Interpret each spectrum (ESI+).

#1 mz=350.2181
(83.0863, 0.15) C6H11+
(85.0292, 0.03)
(95.0134, 0.06) C5H3O2+
(97.1017, 0.03)
(113.0239, 0.04) C5H5O3+
(123.0081, 0.04)
(131.0347, 0.04)
(141.0188, 1.00) C6H5O4+
(142.0224, 0.06)
(159.0293, 0.16) C6H7O5+
(177.0401, 0.04) C6H9O6+
Call: Ion C16H32NO7+, likely [M+NH4]+ of C16H28O7; structure open. Class: Organooxygen compounds. It comes off at 272 s.
Structure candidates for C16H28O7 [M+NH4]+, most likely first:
- CC1CCC(C(C)C)C(OC2OC(C(=O)O)C(O)C(O)C2O)C1, p=0.27
- other, p=0.73

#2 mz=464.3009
(95.0864, 0.20)
(109.1015, 0.23)
(121.1010, 0.19)
(133.1022, 0.20) C10H13+
(135.1175, 0.20) C10H15+
(145.1025, 0.20) C11H13+
(157.1022, 0.39) C12H13+
(158.0827, 0.23) C7H12NO3+
(159.1181, 0.31) C12H15+
(171.1179, 0.23) C13H15+
(183.1168, 0.20) C14H15+
(185.1324, 0.25)
(197.1330, 0.17) C15H17+
(199.1496, 0.25) C15H19+
(209.1326, 0.48) C16H17+
(211.1490, 0.38) C16H19+
(223.1489, 0.19) C17H19+
(225.1655, 0.19) C17H21+
(227.1426, 0.37)
(229.1581, 0.21)
(235.1506, 0.20) C18H19+
(253.1587, 0.26) C18H21O+
(317.2264, 0.29) C24H29+
(335.2381, 1.00) C24H31O+
(336.2425, 0.32)
(353.2505, 0.42) C24H33O2+
(410.2715, 0.32) C26H36NO3+ (3 H2O lost)
(428.2778, 0.27)
Call: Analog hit: glycocholic acid | CC(CCC(=O)NCC(=O)O)C1CCC2C3C(O)CC4CC(O)CCC4(C)C3CC(O)C12C | [M+H]+ | delta -2.0157 | -H2. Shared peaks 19, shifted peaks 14. That gives C26H41NO6 ([M+H]+). Treat the relationship as a lead only. It comes off at 275 s.

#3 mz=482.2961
(81.0704, 0.18) C6H9+
(83.0863, 0.13) C6H11+
(95.0860, 0.46) C7H11+
(97.1020, 0.14) C7H13+
(109.1019, 0.40) C8H13+
(111.1170, 0.16) C8H15+
(121.1016, 0.12) C9H13+
(123.1175, 0.29) C9H15+
(133.1009, 0.15) C10H13+
(135.1178, 0.13) C10H15+
(137.0960, 0.10) C9H13O+
(137.1323, 0.27) C10H17+
(141.0189, 0.53) C6H5O4+
(141.1277, 0.24) C9H17O+
(147.1176, 0.30) C11H15+
(151.1136, 0.11)
(151.1496, 0.15) C11H19+
(161.1329, 0.18) C12H17+
(207.2114, 0.52) C15H27+
(217.1961, 0.81) C16H25+
(218.2003, 0.11)
(235.2068, 1.00) C16H27O+
(236.2104, 0.12)
(253.2160, 0.72)
(254.2187, 0.11)
(255.2123, 0.22) C19H27+
(271.2039, 0.17)
(311.2189, 0.19)
Call: Ion C22H44NO10+, likely [M+NH4]+ of C22H40O10; structure open. It comes off at 297 s.

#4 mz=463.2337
(85.0287, 0.10) C4H5O2+
(103.0400, 0.05) C4H7O3+
(113.0252, 0.06)
(133.0651, 0.07) C9H9O+
(141.0192, 0.47) C6H5O4+
(149.0594, 0.09)
(159.0311, 0.11)
(163.0734, 0.05)
(165.0926, 0.11) C10H13O2+
(191.1077, 1.00) C12H15O2+
(192.1103, 0.11)
(205.1221, 0.43)
(217.1230, 0.25) C14H17O2+
(218.1279, 0.05)
(231.1380, 0.08) C15H19O2+
(237.2226, 0.05) C16H29O+
(245.1539, 0.11) C16H21O2+
(253.1972, 0.10) C19H25+
(269.1894, 0.07)
(271.2084, 0.05) C19H27O+
(281.1052, 0.04)
(285.1875, 0.06) C19H25O2+
(287.2018, 0.25) C19H27O2+
(288.2064, 0.04)
(289.2172, 0.08) C19H29O2+
(297.1883, 0.04)
(299.1179, 0.10)
(345.1378, 0.04)
Call: Ion formula C25H35O8+; adduct and structure open. It comes off at 329 s.

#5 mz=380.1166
(85.0294, 0.05) C4H5O2+
(86.1001, 0.07)
(112.0768, 0.47) C6H10NO+
(123.0468, 0.08)
(131.0515, 0.14)
(131.0870, 0.08) C10H11+
(138.0937, 0.11)
(141.0707, 0.50) C11H9+
(144.1018, 0.06) C7H14NO2+
(149.0612, 0.11) C9H9O2+
(152.1056, 0.10)
(157.0995, 0.07)
(159.1151, 0.06)
(164.1090, 0.10)
(169.0661, 1.00) C12H9O+
(170.0681, 0.12)
(173.0606, 0.13) C11H9O2+
(187.0762, 0.38) C12H11O2+
(188.0842, 0.13) C12H12O2+•
(197.0617, 0.37) C13H9O2+
(215.0722, 0.82) C13H11O3+
(216.0747, 0.20)
(232.1219, 0.13)
(300.1614, 0.31) C18H22NO3+ (SO3 lost)
(301.1643, 0.07)
(361.2312, 0.06)
(377.2252, 0.06)
(378.2380, 0.07)
Call: Ion C18H22NO6S+, likely [M+H]+ of C18H21NO6S; structure open. It comes off at 280 s.

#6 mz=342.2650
(71.0499, 0.04) C4H7O+
(83.0860, 0.04)
(85.0294, 0.54) C4H5O2+
(97.1008, 0.04) C7H13+
(99.0445, 1.00) C5H7O2+
(100.0484, 0.07)
(144.1004, 0.09)
(158.1169, 0.09)
(169.0866, 0.04) C9H13O3+
(199.1717, 0.05)
(283.1895, 0.15)
(285.2012, 0.05)
(342.2642, 0.38) C19H36NO4+ (precursor)
Call: Ion formula C19H36NO4+; adduct and structure open. Class: Fatty Acyls. It comes off at 322 s.

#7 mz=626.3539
(158.0820, 0.06) C7H12NO3+
(161.1329, 0.04)
(201.1640, 0.03)
(211.1497, 0.03)
(215.1819, 0.06)
(229.1605, 0.05) C16H21O+
(229.1969, 0.04)
(304.1938, 0.03)
(321.2583, 0.10) C24H33+
(322.2617, 0.04)
(339.2693, 0.25) C24H35O+
(340.2715, 0.07)
(381.3169, 0.10) C27H41O+
(399.3268, 0.04) C27H43O2+
(414.3011, 1.00) C26H40NO3+
(415.3048, 0.36)
(416.3078, 0.05)
(432.3106, 0.07)
(623.0314, 0.17)
(624.0350, 0.05)
Call: Ion C32H52NO11+, likely [M+H]+ of C32H51NO11; structure open. Class: Steroids and steroid derivatives. It comes off at 291 s.
Structure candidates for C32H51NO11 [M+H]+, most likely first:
- Glycochenodeoxycholic acid 3-glucuronide, CC(CCC(=O)NCC(=O)O)C1CCC2C3C(O)CC4CC(OC5OC(C(=O)O)C(O)C(O)C5O)CCC4(C)C3CCC12C, p=0.23
- CC(CCC(=O)NCC(=O)O)C1CCC2C3CCC4CC(OC5OC(C(=O)O)C(O)C(O)C5O)CCC4(C)C3CC(O)C12C (in silico), p=0.08
- other, p=0.69

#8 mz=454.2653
(81.0702, 0.06) C6H9+
(83.0863, 0.03)
(95.0863, 0.17) C7H11+
(97.1021, 0.07) C7H13+
(107.0862, 0.03)
(109.1018, 0.19) C8H13+
(119.0864, 0.05) C9H11+
(123.1176, 0.18) C9H15+
(133.1018, 0.09) C10H13+
(137.0968, 0.07) C9H13O+
(137.1331, 0.05) C10H17+
(141.0192, 0.15) C6H5O4+
(147.1180, 0.06) C11H15+
(151.1126, 0.05) C10H15O+
(163.1490, 0.03)
(165.1649, 0.04) C12H21+
(179.1803, 0.28) C13H23+
(180.1840, 0.04)
(189.1648, 0.51) C14H21+
(190.1678, 0.07)
(197.1910, 1.00) C13H25O+
(198.1945, 0.14)
(207.1752, 0.68) C14H23O+
(208.1788, 0.12)
(225.1857, 0.87) C14H25O2+
(226.1892, 0.13)
(243.1964, 0.05) C14H27O3+
(283.1888, 0.03)
Call: Ion C20H40NO10+, likely [M+NH4]+ of C20H36O10; structure open. Class: Fatty Acyls. It comes off at 270 s.

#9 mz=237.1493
(91.0537, 0.05) C7H7+
(93.0708, 0.11) C7H9+
(95.0853, 0.05) C7H11+
(107.0864, 0.06) C8H11+
(117.0707, 0.05) C9H9+
(131.0866, 0.06) C10H11+
(135.0811, 1.00) C9H11O+
(136.0826, 0.09)
(138.0697, 0.05)
(139.0762, 0.15) C8H11O2+ (C6H10O lost)
(149.0980, 0.05)
(149.1295, 0.05)
(159.1155, 0.09)
(163.0763, 0.06) C10H11O2+ (C4H10O lost)
(181.0844, 0.10)
(191.1455, 0.09)
(192.1538, 0.06)
(195.1387, 0.89) C12H19O2+ (C2H2O lost)
(196.1411, 0.10)
(237.1526, 0.22) C14H21O3+ (precursor)
Call: Ion formula C14H21O3+; adduct and structure open. It comes off at 277 s.

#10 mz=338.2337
(79.0555, 0.05) C6H7+
(85.0290, 0.38) C4H5O2+
(93.0708, 0.12) C7H9+
(107.0868, 0.10) C8H11+
(133.1020, 0.07) C10H13+
(135.0816, 0.04)
(135.1169, 0.17) C10H15+
(144.1011, 0.07)
(149.1339, 0.03)
(177.1273, 0.04)
(203.1447, 0.13) C14H19O+
(219.1750, 1.00) C15H23O+
(220.1780, 0.11)
(338.2327, 0.17) C19H32NO4+ (precursor)
Call: Ion formula C19H32NO4+; adduct and structure open. It comes off at 279 s.

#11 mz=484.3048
(149.0243, 1.00) C8H5O3+
(150.0279, 0.11)
(167.0346, 0.12) C8H7O4+
(171.1383, 0.03)
(484.3059, 0.33) C27H43NNaO5+ (precursor)
Call: Ion formula C27H43NNaO5+; adduct and structure open. This ion alone may not settle the call. It comes off at 339 s.

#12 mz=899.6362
(227.2024, 0.03)
(259.1742, 0.07)
(321.2553, 0.03)
(339.2679, 0.12) C19H35N2O3+
(414.3008, 1.00) C26H40NO3+
(415.3053, 0.31)
(432.3119, 0.37) C26H42NO4+
(433.3135, 0.09)
Call: Ion formula C52H87N2O10+; adduct and structure open. Class: Steroids and steroid derivatives. It comes off at 303 s.

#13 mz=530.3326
(121.1016, 0.05) C9H13+
(133.1027, 0.05) C10H13+
(135.1174, 0.08) C10H15+
(141.0187, 0.19) C6H5O4+
(145.1015, 0.08) C11H13+
(147.1176, 0.07) C11H15+
(149.1347, 0.03)
(159.0289, 0.06) C6H7O5+
(159.1170, 0.07) C12H15+
(161.1337, 0.05) C12H17+
(163.1488, 0.04) C12H19+
(173.1326, 0.06) C13H17+
(175.1485, 0.05) C13H19+
(187.1476, 0.03)
(199.1497, 0.08) C15H19+
(201.1630, 0.04)
(215.1800, 0.14) C16H23+
(216.1828, 0.05)
(255.2111, 1.00) C19H27+
(256.2148, 0.29)
(257.2250, 0.10)
(273.2222, 0.46) C19H29O+
(274.2254, 0.17)
(283.2434, 0.21) C21H31+
(284.2458, 0.06)
(291.2331, 0.06) C19H31O2+
(301.2530, 0.11) C21H33O+
(431.2439, 0.03)
Call: Ion C27H48NO9+, likely [M+NH4]+ of C27H44O9; structure open. Class: Steroids and steroid derivatives. It comes off at 288 s.

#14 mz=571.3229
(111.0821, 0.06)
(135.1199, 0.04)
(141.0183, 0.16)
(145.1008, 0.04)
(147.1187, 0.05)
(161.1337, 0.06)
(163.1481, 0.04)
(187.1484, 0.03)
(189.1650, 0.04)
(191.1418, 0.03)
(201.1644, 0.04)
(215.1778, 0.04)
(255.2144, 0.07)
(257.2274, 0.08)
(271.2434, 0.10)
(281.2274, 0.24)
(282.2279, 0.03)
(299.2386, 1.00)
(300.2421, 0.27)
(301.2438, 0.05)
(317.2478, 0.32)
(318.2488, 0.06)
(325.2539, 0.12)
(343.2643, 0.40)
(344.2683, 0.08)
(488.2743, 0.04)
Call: Unassigned. It comes off at 301 s.

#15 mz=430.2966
(76.0393, 0.16) C2H6NO2+
(105.0708, 0.14) C8H9+
(107.0858, 0.18) C8H11+
(109.1017, 0.15) C8H13+
(119.0863, 0.21) C9H11+
(145.1025, 0.22) C11H13+
(147.1175, 0.34) C11H15+
(157.1025, 0.13) C12H13+
(158.0827, 0.32) C7H12NO3+
(159.1164, 0.26)
(163.1112, 0.18)
(173.1347, 0.18)
(199.1493, 0.34) C15H19+
(211.1477, 0.18)
(213.1659, 0.48) C16H21+
(219.1737, 0.15)
(227.1805, 0.27) C17H23+
(229.1582, 0.14)
(241.1604, 0.14) C17H21O+
(241.1969, 0.15) C18H25+
(243.1744, 0.17) C17H23O+
(319.2426, 0.30) C24H31+
(337.2534, 1.00) C24H33O+ (C2H7NO3 lost)
(338.2602, 0.30)
(355.2629, 0.40)
(412.2850, 0.63) C26H38NO3+ (H2O lost)
(413.2883, 0.23)
(430.2957, 0.25) C26H40NO4+ (precursor)
Call: Ion formula C26H40NO4+; adduct and structure open. Class: Steroids and steroid derivatives. It comes off at 312 s.

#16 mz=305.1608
(87.0084, 0.03)
(107.0862, 0.03)
(111.0080, 0.33) C5H3O3+
(129.0188, 0.66) C5H5O4+
(139.0030, 1.00)
(140.0052, 0.04)
(157.0146, 0.17) C6H5O5+
(175.0233, 0.03)
(180.1018, 0.03)
(185.0804, 0.07)
(285.2532, 0.05)
Call: Ion C14H25O7+, likely [M+H]+ of C14H24O7; structure open. Class: Carboxylic acids and derivatives. It comes off at 309 s.
Structure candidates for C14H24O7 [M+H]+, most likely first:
- CCCCOC(=O)CC(O)(CC(=O)OCC)C(=O)OCC, p=0.06
- 5-butoxy-3-butoxycarbonyl-3-hydroxy-5-oxopentanoic acid, CCCCOC(=O)CC(O)(CC(=O)O)C(=O)OCCCC, p=0.05
- 1,3-Dibutyl citrate, CCCCOC(=O)CC(O)(CC(=O)OCCCC)C(=O)O, p=0.05
- other, p=0.84

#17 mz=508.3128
(81.0706, 0.06) C6H9+
(93.0706, 0.05) C7H9+
(95.0864, 0.09) C7H11+
(97.1020, 0.05) C7H13+
(107.0860, 0.04) C8H11+
(109.1017, 0.11) C8H13+
(121.1019, 0.08) C9H13+
(123.1173, 0.07) C9H15+
(125.0959, 0.07) C8H13O+
(135.1167, 0.08) C10H15+
(137.1332, 0.08) C10H17+
(139.1128, 0.10) C9H15O+
(141.0187, 0.14) C6H5O4+
(147.1172, 0.05) C11H15+
(149.1335, 0.03)
(155.1077, 0.07) C9H15O2+
(165.1275, 0.05) C11H17O+
(171.1024, 0.08) C9H15O3+
(173.1316, 0.05)
(185.1185, 0.06) C10H17O3+
(209.1545, 0.06) C13H21O2+
(243.2122, 0.07) C18H27+
(261.2219, 0.16) C18H29O+
(262.2255, 0.03)
(279.2324, 1.00) C18H31O2+
(280.2354, 0.20)
(297.2430, 0.11) C18H33O3+
(337.2354, 0.12)
Call: Ion C24H46NO10+, likely [M+NH4]+ of C24H42O10; structure open. Class: Fatty Acyls. It comes off at 312 s.
Structure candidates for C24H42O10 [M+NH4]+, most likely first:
- 12-Hydroxy-13-O-glucuronoside-octadec-9Z-enoate, CCCCCC(O)C(CC=CCCCCCCCC(=O)O)OC1OC(C(=O)O)C(O)C(O)C1O, p=0.10
- 9-Hydroxy-10-O-glucuronoside-12Z-octadecenoate, CCCCCC=CCC(OC1OC(C(=O)O)C(O)C(O)C1O)C(O)CCCCCCCC(=O)O, p=0.08
- 12-O-Glucuronoside-13-hydroxyoctadec-9Z-enoate, CCCCCC(OC1OC(C(=O)O)C(O)C(O)C1O)C(O)CC=CCCCCCCCC(=O)O, p=0.08
- 10-Hydroxy-octadec-12Z-enoate-9-glucuronide, CCCCCC=CCC(O)C(CCCCCCCC(=O)O)OC1OC(C(=O)O)C(O)C(O)C1O, p=0.07
- other, p=0.67

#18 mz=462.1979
(209.1181, 1.00) C12H17O3+
(210.1214, 0.13)
(251.1283, 0.35) C14H19O4+
(252.1316, 0.06)
Call: Ion C20H32NO11+, likely [M+NH4]+ of C20H28O11; structure open. It comes off at 287 s.

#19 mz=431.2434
(105.0705, 0.05) C8H9+
(107.0859, 0.04)
(117.0700, 0.04)
(119.0859, 0.05) C9H11+
(121.1022, 0.04)
(131.0868, 0.04) C10H11+
(133.1016, 0.11) C10H13+
(135.1179, 0.06) C10H15+
(145.1017, 0.45) C11H13+
(146.1051, 0.05)
(147.1175, 0.21) C11H15+
(149.1317, 0.04)
(159.1176, 0.19) C12H15+
(161.1333, 0.40) C12H17+
(162.1366, 0.05)
(173.1331, 0.11) C13H17+
(185.1331, 0.04)
(187.1493, 0.04) C14H19+
(199.1494, 0.07) C15H19+
(213.1641, 0.03)
(255.2114, 1.00) C19H27+
(256.2148, 0.18)
(273.2213, 0.05) C19H29O+
(431.2429, 0.08) C25H35O6+ (precursor)
Call: Ion formula C25H35O6+; adduct and structure open. Class: Steroids and steroid derivatives. It comes off at 292 s.

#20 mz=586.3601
(141.0192, 0.22) C6H5O4+
(142.0220, 0.03)
(159.0291, 0.05) C6H7O5+
(161.1329, 0.05) C12H17+
(185.1345, 0.04)
(195.1371, 0.05)
(201.1653, 0.03)
(215.1820, 0.06)
(221.1541, 0.04)
(229.1970, 0.04)
(261.1887, 0.04)
(321.2625, 0.05)
(337.2529, 0.09)
(339.2709, 0.11)
(340.2745, 0.03)
(355.2644, 0.14)
(356.2674, 0.04)
(357.2792, 1.00) C24H37O2+
(358.2839, 0.19)
(359.2871, 0.05)
(373.2746, 0.04) C24H37O3+
(413.2675, 0.05)
(415.2856, 0.07)
(515.3029, 0.10) C30H43O7+ (H9NO3 lost)
(516.3047, 0.03)
Call: Ion formula C30H52NO10+; adduct and structure open. This ion alone may not settle the call. It comes off at 316 s.

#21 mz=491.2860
(81.0709, 0.11) C6H9+
(95.0865, 0.21) C7H11+
(97.1031, 0.06)
(107.0854, 0.08) C8H11+
(109.1022, 0.16) C8H13+
(119.0858, 0.07) C9H11+
(121.1011, 0.15) C9H13+
(123.1172, 0.08) C9H15+
(125.0953, 0.06)
(135.1177, 0.08) C10H15+
(137.1334, 0.10) C10H17+
(139.1123, 0.10) C9H15O+
(141.0180, 0.15) C6H5O4+
(145.0999, 0.06)
(147.1155, 0.09)
(149.1333, 0.06) C11H17+
(155.1071, 0.07) C9H15O2+
(161.1320, 0.07)
(173.1332, 0.08) C13H17+
(185.1181, 0.08) C10H17O3+
(199.0205, 0.29)
(209.1557, 0.07) C13H21O2+
(217.0323, 0.11)
(261.2228, 0.20) C18H29O+
(279.2327, 1.00) C18H31O2+
(280.2359, 0.19)
(297.2432, 0.07) C18H33O3+
(489.2504, 0.09)
Call: Ion C24H43O10+, likely [M+H]+ of C24H42O10; structure open. Class: Fatty Acyls. It comes off at 312 s.
Structure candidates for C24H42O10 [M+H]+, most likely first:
- 12-Hydroxy-13-O-glucuronoside-octadec-9Z-enoate, CCCCCC(O)C(CC=CCCCCCCCC(=O)O)OC1OC(C(=O)O)C(O)C(O)C1O, p=0.10
- 12-O-Glucuronoside-13-hydroxyoctadec-9Z-enoate, CCCCCC(OC1OC(C(=O)O)C(O)C(O)C1O)C(O)CC=CCCCCCCCC(=O)O, p=0.10
- 9-Hydroxy-10-O-glucuronoside-12Z-octadecenoate, CCCCCC=CCC(OC1OC(C(=O)O)C(O)C(O)C1O)C(O)CCCCCCCC(=O)O, p=0.09
- 10-Hydroxy-octadec-12Z-enoate-9-glucuronide, CCCCCC=CCC(O)C(CCCCCCCC(=O)O)OC1OC(C(=O)O)C(O)C(O)C1O, p=0.04
- other, p=0.67

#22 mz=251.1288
(121.0294, 0.06) C7H5O2+
(135.0450, 0.33) C8H7O2+
(136.0477, 0.04)
(139.0402, 0.43) C7H7O3+
(140.0433, 0.05)
(153.0552, 0.58) C8H9O3+ (C6H10O lost)
(154.0590, 0.05)
(209.1178, 1.00) C12H17O3+ (C2H2O lost)
(210.1217, 0.12)
Call: Ion C14H19O4+, likely [M+H]+ of C14H18O4; structure open. It comes off at 328 s.

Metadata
Source: Homo sapiens
Acquired on: maXis
Preparation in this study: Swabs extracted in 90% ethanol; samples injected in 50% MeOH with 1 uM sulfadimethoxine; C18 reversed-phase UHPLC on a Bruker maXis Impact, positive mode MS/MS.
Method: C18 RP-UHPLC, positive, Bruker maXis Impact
Clinical group: pregnant
Treatment: before probiotic supplement
Material: urine
Data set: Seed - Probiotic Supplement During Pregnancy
